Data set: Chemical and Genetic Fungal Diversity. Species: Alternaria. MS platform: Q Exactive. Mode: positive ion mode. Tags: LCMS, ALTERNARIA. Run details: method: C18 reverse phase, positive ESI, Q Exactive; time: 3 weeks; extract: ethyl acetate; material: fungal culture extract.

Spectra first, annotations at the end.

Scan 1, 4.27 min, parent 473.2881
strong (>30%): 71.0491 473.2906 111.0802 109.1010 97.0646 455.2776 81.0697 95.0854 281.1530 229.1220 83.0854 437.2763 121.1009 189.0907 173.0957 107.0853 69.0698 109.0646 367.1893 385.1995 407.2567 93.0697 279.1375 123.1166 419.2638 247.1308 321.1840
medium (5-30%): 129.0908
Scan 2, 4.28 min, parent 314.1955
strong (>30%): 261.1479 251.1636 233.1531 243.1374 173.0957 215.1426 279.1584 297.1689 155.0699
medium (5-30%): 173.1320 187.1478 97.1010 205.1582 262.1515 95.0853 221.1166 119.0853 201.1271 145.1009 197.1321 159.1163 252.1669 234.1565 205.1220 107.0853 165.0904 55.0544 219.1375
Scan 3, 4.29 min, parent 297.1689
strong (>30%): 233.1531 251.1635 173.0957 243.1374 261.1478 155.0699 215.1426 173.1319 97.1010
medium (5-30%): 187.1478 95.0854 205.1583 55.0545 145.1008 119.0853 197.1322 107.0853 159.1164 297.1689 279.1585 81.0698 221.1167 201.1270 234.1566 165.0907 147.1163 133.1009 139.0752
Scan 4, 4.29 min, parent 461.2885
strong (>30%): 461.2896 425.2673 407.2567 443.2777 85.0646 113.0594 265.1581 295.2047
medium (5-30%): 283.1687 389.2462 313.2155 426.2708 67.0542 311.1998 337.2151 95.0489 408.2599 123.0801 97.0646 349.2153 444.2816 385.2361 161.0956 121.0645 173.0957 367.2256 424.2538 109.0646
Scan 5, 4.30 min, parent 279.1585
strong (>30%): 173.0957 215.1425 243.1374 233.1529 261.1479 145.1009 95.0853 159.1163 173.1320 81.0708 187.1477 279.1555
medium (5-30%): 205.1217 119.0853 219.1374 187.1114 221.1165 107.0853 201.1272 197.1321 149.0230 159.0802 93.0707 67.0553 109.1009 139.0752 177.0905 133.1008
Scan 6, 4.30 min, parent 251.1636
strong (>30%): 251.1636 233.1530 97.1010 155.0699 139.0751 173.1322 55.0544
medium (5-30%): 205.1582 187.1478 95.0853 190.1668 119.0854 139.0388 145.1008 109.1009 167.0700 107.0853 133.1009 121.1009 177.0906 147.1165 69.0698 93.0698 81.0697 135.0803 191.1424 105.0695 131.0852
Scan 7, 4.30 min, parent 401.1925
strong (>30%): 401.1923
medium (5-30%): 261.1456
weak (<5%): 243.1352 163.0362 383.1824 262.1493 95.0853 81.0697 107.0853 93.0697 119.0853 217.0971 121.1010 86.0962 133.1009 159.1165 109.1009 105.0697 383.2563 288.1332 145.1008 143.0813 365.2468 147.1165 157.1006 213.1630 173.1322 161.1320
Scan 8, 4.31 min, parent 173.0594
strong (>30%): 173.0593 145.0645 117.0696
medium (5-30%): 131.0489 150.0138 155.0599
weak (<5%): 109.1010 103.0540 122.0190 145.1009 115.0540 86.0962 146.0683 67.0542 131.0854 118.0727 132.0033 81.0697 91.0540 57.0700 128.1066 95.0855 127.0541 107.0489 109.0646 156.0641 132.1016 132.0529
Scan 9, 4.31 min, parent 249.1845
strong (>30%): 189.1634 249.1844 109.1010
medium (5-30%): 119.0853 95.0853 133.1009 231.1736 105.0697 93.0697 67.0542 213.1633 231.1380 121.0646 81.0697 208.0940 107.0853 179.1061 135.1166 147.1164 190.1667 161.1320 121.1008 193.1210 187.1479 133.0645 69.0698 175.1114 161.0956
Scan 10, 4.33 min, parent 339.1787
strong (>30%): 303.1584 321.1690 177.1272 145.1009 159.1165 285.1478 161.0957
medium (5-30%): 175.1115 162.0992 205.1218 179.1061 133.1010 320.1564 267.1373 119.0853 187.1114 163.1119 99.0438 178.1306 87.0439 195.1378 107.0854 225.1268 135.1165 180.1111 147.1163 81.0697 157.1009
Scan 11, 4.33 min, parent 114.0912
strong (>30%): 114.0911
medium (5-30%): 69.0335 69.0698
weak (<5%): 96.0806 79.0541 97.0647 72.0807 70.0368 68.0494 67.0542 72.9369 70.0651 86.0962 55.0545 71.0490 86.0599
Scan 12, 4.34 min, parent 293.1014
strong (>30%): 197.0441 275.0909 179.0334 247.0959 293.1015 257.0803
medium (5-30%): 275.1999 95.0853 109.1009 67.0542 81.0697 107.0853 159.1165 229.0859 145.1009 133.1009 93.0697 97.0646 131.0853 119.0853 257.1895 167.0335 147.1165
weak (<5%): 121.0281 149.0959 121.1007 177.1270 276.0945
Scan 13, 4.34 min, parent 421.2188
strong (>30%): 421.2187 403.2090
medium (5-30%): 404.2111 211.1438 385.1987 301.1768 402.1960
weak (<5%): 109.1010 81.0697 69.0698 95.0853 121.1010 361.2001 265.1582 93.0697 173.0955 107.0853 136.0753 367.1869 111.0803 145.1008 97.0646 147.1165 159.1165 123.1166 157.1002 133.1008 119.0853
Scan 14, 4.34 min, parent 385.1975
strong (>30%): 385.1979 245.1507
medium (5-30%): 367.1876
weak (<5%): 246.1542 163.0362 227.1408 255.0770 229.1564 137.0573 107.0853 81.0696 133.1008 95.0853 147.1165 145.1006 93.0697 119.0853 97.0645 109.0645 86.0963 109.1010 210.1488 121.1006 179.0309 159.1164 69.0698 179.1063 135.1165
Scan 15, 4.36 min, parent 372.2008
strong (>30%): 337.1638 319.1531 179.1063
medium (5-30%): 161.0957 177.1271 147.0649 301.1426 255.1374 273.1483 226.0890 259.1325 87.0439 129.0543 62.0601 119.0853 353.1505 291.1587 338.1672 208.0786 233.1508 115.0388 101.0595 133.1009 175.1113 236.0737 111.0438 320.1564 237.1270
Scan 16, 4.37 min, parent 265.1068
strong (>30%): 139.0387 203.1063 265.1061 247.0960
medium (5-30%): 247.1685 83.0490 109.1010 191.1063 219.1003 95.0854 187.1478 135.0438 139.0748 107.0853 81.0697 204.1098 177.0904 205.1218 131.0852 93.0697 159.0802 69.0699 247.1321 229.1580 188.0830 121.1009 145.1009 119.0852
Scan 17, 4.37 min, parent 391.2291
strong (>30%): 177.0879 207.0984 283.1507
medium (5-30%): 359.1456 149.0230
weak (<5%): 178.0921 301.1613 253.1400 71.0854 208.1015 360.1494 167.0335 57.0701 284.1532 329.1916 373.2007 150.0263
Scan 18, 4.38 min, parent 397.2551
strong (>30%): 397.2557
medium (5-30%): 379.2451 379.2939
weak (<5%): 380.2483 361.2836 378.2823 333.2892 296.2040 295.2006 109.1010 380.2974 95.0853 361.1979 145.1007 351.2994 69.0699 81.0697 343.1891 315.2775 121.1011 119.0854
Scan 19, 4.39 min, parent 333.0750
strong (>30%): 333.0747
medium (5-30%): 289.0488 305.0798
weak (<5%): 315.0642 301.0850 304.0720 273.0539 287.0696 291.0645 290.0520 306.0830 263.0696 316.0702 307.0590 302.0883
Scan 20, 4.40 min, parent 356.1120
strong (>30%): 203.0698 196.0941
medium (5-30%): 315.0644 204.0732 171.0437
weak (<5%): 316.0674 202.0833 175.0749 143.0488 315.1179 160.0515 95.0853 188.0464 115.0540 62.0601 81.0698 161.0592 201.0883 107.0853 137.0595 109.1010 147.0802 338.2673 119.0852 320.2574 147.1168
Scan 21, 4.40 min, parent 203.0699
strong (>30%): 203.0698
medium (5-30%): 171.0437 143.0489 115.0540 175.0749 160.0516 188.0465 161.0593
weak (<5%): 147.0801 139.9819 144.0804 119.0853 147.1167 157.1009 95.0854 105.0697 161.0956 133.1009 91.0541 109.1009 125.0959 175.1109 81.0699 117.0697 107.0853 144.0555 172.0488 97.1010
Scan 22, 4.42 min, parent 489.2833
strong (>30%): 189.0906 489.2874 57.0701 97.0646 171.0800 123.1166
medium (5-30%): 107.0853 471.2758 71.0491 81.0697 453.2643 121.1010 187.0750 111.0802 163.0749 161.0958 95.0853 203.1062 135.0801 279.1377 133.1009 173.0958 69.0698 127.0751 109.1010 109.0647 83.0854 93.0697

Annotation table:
1 (473.2881): Composition C28H41O6+; not identified further.
Peaks: m/z 473.2906 precursor; m/z 455.2776 C28H39O5+; m/z 407.2567 C27H35O3+; m/z 385.1995 C23H29O5+; m/z 281.1530 C19H21O2+; m/z 229.1220 C15H17O2+; m/z 189.0907 C12H13O2+; m/z 173.0957 C12H13O+; m/z 129.0908 C7H13O2+; m/z 111.0802 C7H11O+; m/z 109.1010 C8H13+; m/z 109.0646 C7H9O+; m/z 107.0853 C8H11+; m/z 97.0646 C6H9O+; m/z 95.0854 C7H11+; m/z 93.0697 C7H9+; m/z 83.0854 C6H11+; m/z 81.0697 C6H9+; m/z 71.0491 C4H7O+; m/z 69.0698 C5H9+
2 (314.1955): Ion C16H28NO5+, likely [M+NH4]+ of C16H24O5; structure open.
Peaks: m/z 297.1689 C16H25O5+; m/z 279.1584 C16H23O4+; m/z 261.1479 C16H21O3+; m/z 251.1636 C15H23O3+; m/z 243.1374 C16H19O2+; m/z 233.1531 C15H21O2+; m/z 221.1166 C13H17O3+; m/z 219.1375 C14H19O2+; m/z 215.1426 C15H19O+; m/z 205.1582 C14H21O+; m/z 205.1220 C13H17O2+; m/z 201.1271 C14H17O+; m/z 197.1321 C15H17+; m/z 187.1478 C14H19+; m/z 173.1320 C13H17+; m/z 165.0904 C10H13O2+; m/z 159.1163 C12H15+; m/z 155.0699 C8H11O3+; m/z 145.1009 C11H13+; m/z 119.0853 C9H11+; m/z 107.0853 C8H11+; m/z 97.1010 C7H13+; m/z 95.0853 C7H11+; m/z 55.0544 C4H7+
3 (297.1689): Composition C16H25O5+; not identified further.
Peaks: m/z 297.1689 precursor; m/z 279.1585 C16H23O4+; m/z 261.1478 C16H21O3+; m/z 251.1635 C15H23O3+; m/z 243.1374 C16H19O2+; m/z 233.1531 C15H21O2+; m/z 221.1167 C13H17O3+; m/z 215.1426 C15H19O+; m/z 205.1583 C14H21O+; m/z 201.1270 C14H17O+; m/z 197.1322 C15H17+; m/z 187.1478 C14H19+; m/z 173.1319 C13H17+; m/z 165.0907 C10H13O2+; m/z 159.1164 C12H15+; m/z 155.0699 C8H11O3+; m/z 147.1163 C11H15+; m/z 145.1008 C11H13+; m/z 139.0752 C8H11O2+; m/z 119.0853 C9H11+; m/z 107.0853 C8H11+; m/z 97.1010 C7H13+; m/z 95.0854 C7H11+; m/z 81.0698 C6H9+; m/z 55.0545 C4H7+
4 (461.2885): Composition C27H41O6+; not identified further.
Peaks: m/z 461.2896 precursor; m/z 443.2777 C27H39O5+; m/z 425.2673 C27H37O4+; m/z 407.2567 C27H35O3+; m/z 389.2462 C27H33O2+; m/z 385.2361 C24H33O4+; m/z 367.2256 C24H31O3+; m/z 349.2153 C24H29O2+; m/z 313.2155 C21H29O2+; m/z 311.1998 C21H27O2+; m/z 295.2047 C21H27O+; m/z 283.1687 C19H23O2+; m/z 173.0957 C12H13O+; m/z 161.0956 C11H13O+; m/z 123.0801 C8H11O+; m/z 121.0645 C8H9O+; m/z 113.0594 C6H9O2+; m/z 109.0646 C7H9O+; m/z 97.0646 C6H9O+; m/z 95.0489 C6H7O+; m/z 85.0646 C5H9O+; m/z 67.0542 C5H7+
5 (279.1585): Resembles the [M+H]+ spectrum of parthenolide (C=C1C(=O)OC2C1CCC(C)=CCCC1(C)OC21, m/z 249.1485); the precursor differs by +CH2O. Formula C16H22O4, [M+H]+. The formula is firmer than the structure. Co-elutes with 2, which gives this ion as a fragment: possibly formed in the source.
Peaks: m/z 279.1555 precursor; m/z 261.1479 C16H21O3+; m/z 243.1374 C16H19O2+; m/z 233.1529 C15H21O2+; m/z 221.1165 C13H17O3+; m/z 219.1374 C14H19O2+; m/z 215.1425 C15H19O+; m/z 205.1217 C13H17O2+; m/z 201.1272 C14H17O+; m/z 187.1477 C14H19+; m/z 187.1114 C13H15O+; m/z 177.0905 C11H13O2+; m/z 173.0957 C12H13O+; m/z 159.1163 C12H15+; m/z 159.0802 C11H11O+; m/z 145.1009 C11H13+; m/z 139.0752 C8H11O2+; m/z 119.0853 C9H11+; m/z 109.1009 C8H13+; m/z 107.0853 C8H11+; m/z 95.0853 C7H11+
6 (251.1636): Composition C15H23O3+; not identified further. Co-elutes with 2, which gives this ion as a fragment: possibly formed in the source.
Peaks: m/z 251.1636 precursor; m/z 233.1530 C15H21O2+; m/z 205.1582 C14H21O+; m/z 191.1424 C13H19O+; m/z 187.1478 C14H19+; m/z 177.0906 C11H13O2+; m/z 173.1322 C13H17+; m/z 167.0700 C9H11O3+; m/z 155.0699 C8H11O3+; m/z 147.1165 C11H15+; m/z 145.1008 C11H13+; m/z 139.0751 C8H11O2+; m/z 139.0388 C7H7O3+; m/z 135.0803 C9H11O+; m/z 131.0852 C10H11+; m/z 119.0854 C9H11+; m/z 109.1009 C8H13+; m/z 107.0853 C8H11+; m/z 105.0695 C8H9+; m/z 97.1010 C7H13+; m/z 95.0853 C7H11+; m/z 93.0698 C7H9+; m/z 81.0697 C6H9+; m/z 69.0698 C5H9+; m/z 55.0544 C4H7+
7 (401.1925): Ion C21H30NaO6+, likely [M+Na]+ of C21H30O6; structure open.
Peaks: m/z 401.1923 precursor; m/z 383.1824 C21H28NaO5+; m/z 261.1456 C14H22NaO3+; m/z 243.1352 C14H20NaO2+; m/z 163.0362 C7H8NaO3+; m/z 159.1165 C12H15+; m/z 145.1008 C11H13+; m/z 119.0853 C9H11+; m/z 109.1009 C8H13+; m/z 107.0853 C8H11+; m/z 105.0697 C8H9+; m/z 95.0853 C7H11+; m/z 93.0697 C7H9+; m/z 81.0697 C6H9+
8 (173.0594): Composition C11H9O2+; not identified further.
Peaks: m/z 173.0593 precursor; m/z 145.0645 C10H9O+; m/z 131.0489 C9H7O+; m/z 117.0696 C9H9+; m/z 115.0540 C9H7+; m/z 103.0540 C8H7+
9 (249.1845): Composition C16H25O2+; not identified further.
Peaks: m/z 249.1844 precursor; m/z 231.1736 C16H23O+; m/z 213.1633 C16H21+; m/z 193.1210 C12H17O2+; m/z 189.1634 C14H21+; m/z 187.1479 C14H19+; m/z 179.1061 C11H15O2+; m/z 175.1114 C12H15O+; m/z 161.1320 C12H17+; m/z 161.0956 C11H13O+; m/z 147.1164 C11H15+; m/z 135.1166 C10H15+; m/z 133.0645 C9H9O+; m/z 121.0646 C8H9O+; m/z 119.0853 C9H11+; m/z 109.1010 C8H13+; m/z 107.0853 C8H11+; m/z 105.0697 C8H9+; m/z 95.0853 C7H11+; m/z 93.0697 C7H9+; m/z 81.0697 C6H9+; m/z 69.0698 C5H9+; m/z 67.0542 C5H7+
10 (339.1787): Ion formula probably C18H27O6+.
Peaks: m/z 321.1690 C18H25O5+; m/z 303.1584 C18H23O4+; m/z 285.1478 C18H21O3+; m/z 267.1373 C18H19O2+; m/z 225.1268 C16H17O+; m/z 205.1218 C13H17O2+; m/z 195.1378 C12H19O2+; m/z 187.1114 C13H15O+; m/z 179.1061 C11H15O2+; m/z 177.1272 C12H17O+; m/z 175.1115 C12H15O+; m/z 163.1119 C11H15O+; m/z 161.0957 C11H13O+; m/z 159.1165 C12H15+; m/z 157.1009 C12H13+; m/z 147.1163 C11H15+; m/z 145.1009 C11H13+; m/z 135.1165 C10H15+; m/z 119.0853 C9H11+; m/z 107.0854 C8H11+; m/z 99.0438 C5H7O2+; m/z 87.0439 C4H7O2+; m/z 81.0697 C6H9+
11 (114.0912): Composition C6H12NO+; not identified further.
Peaks: m/z 114.0911 precursor; m/z 97.0647 C6H9O+; m/z 96.0806 C6H10N+; m/z 86.0962 C5H12N+; m/z 86.0599 C4H8NO+; m/z 79.0541 C6H7+; m/z 72.0807 C4H10N+; m/z 71.0490 C4H7O+; m/z 70.0651 C4H8N+; m/z 69.0698 C5H9+; m/z 69.0335 C4H5O+; m/z 68.0494 C4H6N+; m/z 67.0542 C5H7+; m/z 55.0545 C4H7+
12 (293.1014): Ion C15H17O6+, likely [M+H]+ of C15H16O6; structure open.
Peaks: m/z 293.1015 precursor; m/z 275.0909 C15H15O5+; m/z 257.0803 C15H13O4+; m/z 247.0959 C14H15O4+; m/z 229.0859 C14H13O3+; m/z 197.0441 C9H9O5+; m/z 179.0334 C9H7O4+; m/z 177.1270 C12H17O+; m/z 167.0335 C8H7O4+; m/z 159.1165 C12H15+; m/z 149.0959 C10H13O+; m/z 147.1165 C11H15+; m/z 145.1009 C11H13+; m/z 131.0853 C10H11+; m/z 121.0281 C7H5O2+; m/z 119.0853 C9H11+; m/z 109.1009 C8H13+; m/z 107.0853 C8H11+; m/z 97.0646 C6H9O+; m/z 95.0853 C7H11+; m/z 93.0697 C7H9+; m/z 81.0697 C6H9+; m/z 67.0542 C5H7+
13 (421.2188): Ion C21H34NaO7+, likely [M+Na]+ of C21H34O7; structure open.
Peaks: m/z 421.2187 precursor; m/z 403.2090 C21H32NaO6+; m/z 361.2001 C21H29O5+; m/z 301.1768 C17H26NaO3+; m/z 265.1582 C19H21O+; m/z 173.0955 C12H13O+; m/z 145.1008 C11H13+; m/z 111.0803 C7H11O+; m/z 109.1010 C8H13+; m/z 107.0853 C8H11+; m/z 97.0646 C6H9O+; m/z 95.0853 C7H11+; m/z 93.0697 C7H9+; m/z 81.0697 C6H9+; m/z 69.0698 C5H9+
14 (385.1975): Ion C21H30NaO5+, likely [M+Na]+ of C21H30O5; structure open.
Peaks: m/z 385.1979 precursor; m/z 367.1876 C21H28NaO4+; m/z 245.1507 C14H22NaO2+; m/z 229.1564 C14H22NaO+; m/z 227.1408 C14H20NaO+; m/z 163.0362 C7H8NaO3+; m/z 147.1165 C11H15+; m/z 145.1006 C11H13+; m/z 137.0573 C6H10NaO2+; m/z 119.0853 C9H11+; m/z 109.1010 C8H13+; m/z 109.0645 C7H9O+; m/z 107.0853 C8H11+; m/z 97.0645 C6H9O+; m/z 95.0853 C7H11+; m/z 93.0697 C7H9+; m/z 81.0696 C6H9+
15 (372.2008): Ion C18H30NO7+, likely [M+NH4]+ of C18H26O7; structure open.
Peaks: m/z 337.1638 C18H25O6+; m/z 319.1531 C18H23O5+; m/z 301.1426 C18H21O4+; m/z 291.1587 C17H23O4+; m/z 273.1483 C17H21O3+; m/z 259.1325 C16H19O3+; m/z 255.1374 C17H19O2+; m/z 237.1270 C17H17O+; m/z 179.1063 C11H15O2+; m/z 177.1271 C12H17O+; m/z 175.1113 C12H15O+; m/z 161.0957 C11H13O+; m/z 147.0649 C6H11O4+; m/z 129.0543 C6H9O3+; m/z 119.0853 C9H11+; m/z 115.0388 C5H7O3+; m/z 111.0438 C6H7O2+; m/z 101.0595 C5H9O2+; m/z 87.0439 C4H7O2+
16 (265.1068): Composition C14H17O5+; not identified further.
Peaks: m/z 265.1061 precursor; m/z 247.0960 C14H15O4+; m/z 219.1003 C13H15O3+; m/z 203.1063 C13H15O2+; m/z 191.1063 C12H15O2+; m/z 177.0904 C11H13O2+; m/z 159.0802 C11H11O+; m/z 145.1009 C11H13+; m/z 139.0748 C8H11O2+; m/z 139.0387 C7H7O3+; m/z 135.0438 C8H7O2+; m/z 131.0852 C10H11+; m/z 119.0852 C9H11+; m/z 109.1010 C8H13+; m/z 107.0853 C8H11+; m/z 95.0854 C7H11+; m/z 93.0697 C7H9+; m/z 83.0490 C5H7O+; m/z 81.0697 C6H9+; m/z 69.0699 C5H9+
17 (391.2291): Level 2: Hexa(methoxymethyl)melamine | C15H30N6O6 | [M+H]+ | n1c(N(COC)COC)nc(N(COC)COC)nc1N(COC)COC. Class: Organonitrogen compounds.
Peaks: m/z 329.1916 C13H25N6O4+; m/z 301.1613 C11H21N6O4+; m/z 207.0984 C8H11N6O+; m/z 177.0879 C7H9N6+
18 (397.2551): Ion C20H38NaO6+, likely [M+Na]+ of C20H38O6; structure open.
Peaks: m/z 397.2557 precursor; m/z 379.2451 C20H36NaO5+; m/z 109.1010 C8H13+
19 (333.0750): Composition C20H13O5+; not identified further.
Peaks: m/z 333.0747 precursor; m/z 315.0642 C20H11O4+; m/z 307.0590 C18H11O5+; m/z 305.0798 C19H13O4+; m/z 304.0720 C19H12O4+•; m/z 291.0645 C18H11O4+; m/z 287.0696 C19H11O3+; m/z 263.0696 C17H11O3+
20 (356.1120): Composition C19H18NO6+; not identified further. Likely class: Benzene and substituted derivatives.
Peaks: m/z 203.0698 C12H11O3+; m/z 171.0437 C11H7O2+
21 (203.0699): Composition C12H11O3+; not identified further.
Peaks: m/z 203.0698 precursor; m/z 188.0465 C11H8O3+•; m/z 175.0749 C11H11O2+; m/z 171.0437 C11H7O2+; m/z 161.0593 C10H9O2+; m/z 160.0516 C10H8O2+•; m/z 147.0801 C10H11O+; m/z 143.0489 C10H7O+; m/z 119.0853 C9H11+; m/z 117.0697 C9H9+; m/z 115.0540 C9H7+; m/z 105.0697 C8H9+; m/z 91.0541 C7H7+
22 (489.2833): No annotation.
